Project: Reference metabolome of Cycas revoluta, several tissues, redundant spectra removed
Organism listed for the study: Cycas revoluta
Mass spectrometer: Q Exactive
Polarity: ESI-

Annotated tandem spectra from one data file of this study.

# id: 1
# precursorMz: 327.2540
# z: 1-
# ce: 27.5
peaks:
[59.0139, 5] [C2H3O2-]; [185.0075, 4]; [265.2538, 96] [C18H33O-]; [309.2436, 34] [C19H33O3-]; [327.2543, 100] [C19H35O4- precursor]
ID: Ion C19H35O4-, likely [M-H]- of C19H36O4; structure open. Confidence 0.96.
Candidates for C19H36O4 [M-H]-, with the chance of each: Nonadecandioic acid, O=C(O)CCCCCCCCCCCCCCCCCC(=O)O: 27% | other: 73%

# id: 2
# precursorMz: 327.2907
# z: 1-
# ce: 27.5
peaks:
[59.0139, 100] [C2H3O2-]; [327.2909, 63] [C20H39O3- precursor]
ID: Composition C20H39O3-; not identified further. Confidence 0.96.

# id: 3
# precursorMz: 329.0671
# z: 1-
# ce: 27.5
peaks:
[59.0138, 19] [C2H3O2-]; [77.0395, 13] [C6H5-]; [79.0188, 46] [C5H3O-]; [93.0346, 13] [C6H5O-]; [97.0293, 15] [C5H5O2-]; [119.0502, 100] [C8H7O-]; [121.0294, 53] [C7H5O2-]; [165.0193, 73] [C8H5O4-];
[183.0302, 13] [C8H7O5-]; [269.0828, 21]; [285.0769, 47] [C16H13O5-]; [299.0920, 15]; [314.1178, 11]; [329.0672, 63] [C17H13O7- precursor]
ID: Ion C17H13O7-, likely [M-H]- of C17H14O7; structure open. Likely class: Flavonoids. Confidence 0.97.
Candidates for C17H14O7 [M-H]-, with the chance of each: O=C(O)Cc1c(O)cc(O)c2c1OC(c1ccc(O)cc1)CC2=O: 8% | Cc1c(O)c(C(=O)O)c2c(c1O)C(=O)CC(c1ccc(O)cc1)O2 (in silico): 4% | Cc1c(O)c(C(=O)O)c(O)c2c1OC(c1ccc(O)cc1)CC2=O (in silico): 3% | other: 85%

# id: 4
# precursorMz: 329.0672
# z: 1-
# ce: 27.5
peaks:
[59.0138, 25] [C2H3O2-]; [65.0033, 4] [C4HO-]; [77.0398, 11] [C6H5-]; [79.0189, 42] [C5H3O-]; [93.0347, 10] [C6H5O-]; [97.0294, 12] [C5H5O2-]; [119.0502, 100] [C8H7O-]; [121.0294, 46] [C7H5O2-];
[165.0192, 67] [C8H5O4-]; [179.0349, 8] [C9H7O4-]; [183.0296, 10] [C8H7O5-]; [191.0350, 8] [C10H7O4-]; [285.0772, 55] [C16H13O5-]; [329.0671, 67] [C17H13O7- precursor]
ID: Ion C17H13O7-, likely [M-H]- of C17H14O7; structure open. Confidence 0.98.
Candidates for C17H14O7 [M-H]-, with the chance of each: O=C(O)Cc1c(O)cc(O)c2c1OC(c1ccc(O)cc1)CC2=O: 8% | Cc1c(O)c(C(=O)O)c2c(c1O)C(=O)CC(c1ccc(O)cc1)O2 (in silico): 4% | Cc1c(O)c(C(=O)O)c(O)c2c1OC(c1ccc(O)cc1)CC2=O (in silico): 3% | other: 85%

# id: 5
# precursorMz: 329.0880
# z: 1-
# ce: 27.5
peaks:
[59.0138, 5]; [71.0138, 5] [C3H3O2-]; [108.0217, 5]; [122.0373, 100] [C7H6O2-•]; [123.0451, 13] [C7H7O2-]; [161.0456, 5]; [167.0351, 5] [C8H7O4-]
ID: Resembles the [M-H]- spectrum of gentisic acid 5-O-beta-glucoside (O=C(O)c1cc(OC2OC(CO)C(O)C(O)C2O)ccc1O, m/z 315.0722); the precursor differs by +CH2. Formula C14H18O9, [M-H]-. Suggests one more CH2 (methylated form or homolog). Treat the relationship as a lead only.
